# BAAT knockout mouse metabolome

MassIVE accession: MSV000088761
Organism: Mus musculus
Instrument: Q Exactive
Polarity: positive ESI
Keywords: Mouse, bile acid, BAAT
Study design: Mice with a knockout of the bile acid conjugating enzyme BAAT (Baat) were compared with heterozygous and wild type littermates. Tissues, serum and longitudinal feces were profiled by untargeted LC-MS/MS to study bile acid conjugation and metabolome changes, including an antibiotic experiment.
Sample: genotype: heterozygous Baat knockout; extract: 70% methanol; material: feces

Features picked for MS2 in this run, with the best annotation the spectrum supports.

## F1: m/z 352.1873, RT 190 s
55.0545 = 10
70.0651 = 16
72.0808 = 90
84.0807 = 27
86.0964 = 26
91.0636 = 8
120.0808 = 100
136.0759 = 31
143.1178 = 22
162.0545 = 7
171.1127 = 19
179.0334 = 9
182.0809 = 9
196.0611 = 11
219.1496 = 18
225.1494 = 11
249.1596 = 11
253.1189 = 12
Likely formula C17H25N3O5 ([M+H]+, ion C17H26N3O5+).
Peak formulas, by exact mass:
- 55.0545: C4H7+
- 70.0651: C4H8N+
- 72.0808: C4H10N+
- 84.0807: C5H10N+
- 86.0964: C5H12N+
- 120.0808: C8H10N+
- 136.0759: C8H10NO+
- 143.1178: C7H15N2O+
- 162.0545: C9H8NO2+
- 171.1127: C8H15N2O2+
- 179.0334: C9H7O4+
- 182.0809: C9H12NO3+
- 196.0611: C9H10NO4+
- 219.1496: C13H19N2O+
- 225.1494: C13H21O3+
- 249.1596: C14H21N2O2+
- 253.1189: C12H17N2O4+
Chance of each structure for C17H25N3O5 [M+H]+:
- Val-Ala-Tyr, CC(NC(=O)C(N)C(C)C)C(=O)NC(Cc1ccc(O)cc1)C(=O)O, p=0.16
- not listed, p=0.84

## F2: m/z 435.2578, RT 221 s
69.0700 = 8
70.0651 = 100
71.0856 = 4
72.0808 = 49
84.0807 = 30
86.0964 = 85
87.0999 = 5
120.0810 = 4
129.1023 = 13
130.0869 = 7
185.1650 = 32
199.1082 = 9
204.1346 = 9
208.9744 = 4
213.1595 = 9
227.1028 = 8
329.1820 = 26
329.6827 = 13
Composition C20H36N4NaO5+; not identified further. Another ion of the same compound would help confirm this.
Peak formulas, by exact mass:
- 69.0700: C5H9+
- 70.0651: C4H8N+
- 72.0808: C4H10N+
- 84.0807: C5H10N+
- 86.0964: C5H12N+
- 129.1023: C6H13N2O+
- 130.0869: C6H12NO2+
- 185.1650: C10H21N2O+
- 199.1082: C9H15N2O3+
- 204.1346: C8H18N3O3+
- 213.1595: C11H21N2O2+
- 227.1028: C10H15N2O4+
- 329.1820: C14H25N4O5+

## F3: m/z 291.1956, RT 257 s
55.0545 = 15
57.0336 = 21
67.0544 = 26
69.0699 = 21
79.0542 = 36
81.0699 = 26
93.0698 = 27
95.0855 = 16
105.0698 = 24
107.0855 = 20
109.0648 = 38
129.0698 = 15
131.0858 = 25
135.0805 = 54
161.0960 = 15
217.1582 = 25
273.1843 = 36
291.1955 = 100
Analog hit: 12,15-dihydroxy-7-methyl-8-oxabicyclo[11.3.0]hexadeca-2,10-dien-9-one | CC1CCCC=CC2CC(O)CC2C(O)C=CC(=O)O1 | [M+H-H2O]+ | delta +28.0313 | +C2H4. Ion formula C18H27O3+. Treat the relationship as a lead only.
Peak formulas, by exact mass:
- 55.0545: C4H7+
- 67.0544: C5H7+
- 69.0699: C5H9+
- 79.0542: C6H7+
- 81.0699: C6H9+
- 93.0698: C7H9+
- 95.0855: C7H11+
- 105.0698: C8H9+
- 107.0855: C8H11+
- 109.0648: C7H9O+
- 129.0698: C10H9+
- 131.0858: C10H11+
- 135.0805: C9H11O+
- 161.0960: C11H13O+
- 217.1582: C15H21O+
- 273.1843: C18H25O2+
- 291.1955: precursor

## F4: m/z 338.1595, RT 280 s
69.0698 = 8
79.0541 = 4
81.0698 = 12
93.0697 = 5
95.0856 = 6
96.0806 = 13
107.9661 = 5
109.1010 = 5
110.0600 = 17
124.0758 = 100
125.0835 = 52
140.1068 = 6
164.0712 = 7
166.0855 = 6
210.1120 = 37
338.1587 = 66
Composition C17H24NO6+; not identified further.
Peak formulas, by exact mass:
- 69.0698: C5H9+
- 81.0698: C6H9+
- 93.0697: C7H9+
- 95.0856: C7H11+
- 96.0806: C6H10N+
- 109.1010: C8H13+
- 110.0600: C6H8NO+
- 124.0758: C7H10NO+
- 140.1068: C8H14NO+
- 164.0712: C9H10NO2+
- 166.0855: C9H12NO2+
- 210.1120: C11H16NO3+
- 338.1587: precursor

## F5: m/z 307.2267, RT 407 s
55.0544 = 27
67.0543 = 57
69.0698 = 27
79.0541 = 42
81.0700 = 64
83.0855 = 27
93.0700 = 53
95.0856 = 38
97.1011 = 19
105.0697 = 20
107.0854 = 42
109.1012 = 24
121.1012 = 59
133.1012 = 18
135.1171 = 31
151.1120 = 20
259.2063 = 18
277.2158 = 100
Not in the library, but it fragments like FA 18:3;O offset by +12.0000 = +C. So [M+H]+ of C19H30O3. The formula is firmer than the structure.
Peak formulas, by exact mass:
- 55.0544: C4H7+
- 67.0543: C5H7+
- 69.0698: C5H9+
- 79.0541: C6H7+
- 81.0700: C6H9+
- 83.0855: C6H11+
- 93.0700: C7H9+
- 95.0856: C7H11+
- 97.1011: C7H13+
- 105.0697: C8H9+
- 107.0854: C8H11+
- 109.1012: C8H13+
- 121.1012: C9H13+
- 133.1012: C10H13+
- 135.1171: C10H15+
- 151.1120: C10H15O+
- 277.2158: C18H29O2+

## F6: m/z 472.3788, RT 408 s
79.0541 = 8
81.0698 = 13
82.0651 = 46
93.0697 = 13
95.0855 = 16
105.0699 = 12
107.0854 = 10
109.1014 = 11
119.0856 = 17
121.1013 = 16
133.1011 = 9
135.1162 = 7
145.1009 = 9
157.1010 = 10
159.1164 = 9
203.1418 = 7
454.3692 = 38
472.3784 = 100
Composition C30H50NO3+; not identified further.
Peak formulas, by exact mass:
- 79.0541: C6H7+
- 81.0698: C6H9+
- 82.0651: C5H8N+
- 93.0697: C7H9+
- 95.0855: C7H11+
- 105.0699: C8H9+
- 107.0854: C8H11+
- 109.1014: C8H13+
- 119.0856: C9H11+
- 121.1013: C9H13+
- 133.1011: C10H13+
- 135.1162: C10H15+
- 145.1009: C11H13+
- 157.1010: C12H13+
- 159.1164: C12H15+
- 454.3692: C30H48NO2+
- 472.3784: precursor

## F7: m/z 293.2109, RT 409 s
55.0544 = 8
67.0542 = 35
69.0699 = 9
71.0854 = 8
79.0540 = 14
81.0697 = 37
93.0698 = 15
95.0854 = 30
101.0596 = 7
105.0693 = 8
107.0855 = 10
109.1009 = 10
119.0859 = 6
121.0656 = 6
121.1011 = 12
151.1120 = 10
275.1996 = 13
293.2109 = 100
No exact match. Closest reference: FA 18:2;O ([M+H-H2O]+ 279.2319), shifted by +13.9793 (+O -H2). Ion formula C18H29O3+. Probably CH2 oxidized to a carbonyl; the site is not known. The link is tentative.
Peak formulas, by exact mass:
- 55.0544: C4H7+
- 67.0542: C5H7+
- 69.0699: C5H9+
- 71.0854: C5H11+
- 79.0540: C6H7+
- 81.0697: C6H9+
- 93.0698: C7H9+
- 95.0854: C7H11+
- 105.0693: C8H9+
- 107.0855: C8H11+
- 109.1009: C8H13+
- 119.0859: C9H11+
- 121.0656: C8H9O+
- 121.1011: C9H13+
- 151.1120: C10H15O+
- 275.1996: C18H27O2+
- 293.2109: precursor

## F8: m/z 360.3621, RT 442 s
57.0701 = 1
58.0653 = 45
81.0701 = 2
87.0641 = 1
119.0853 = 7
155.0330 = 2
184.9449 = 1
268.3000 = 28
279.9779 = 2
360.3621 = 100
Composition C25H46N+; not identified further. Class: Benzene and substituted derivatives.
Peak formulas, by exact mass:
- 58.0653: C3H8N+
- 81.0701: C6H9+
- 119.0853: C9H11+
- 268.3000: C18H38N+
- 360.3621: precursor
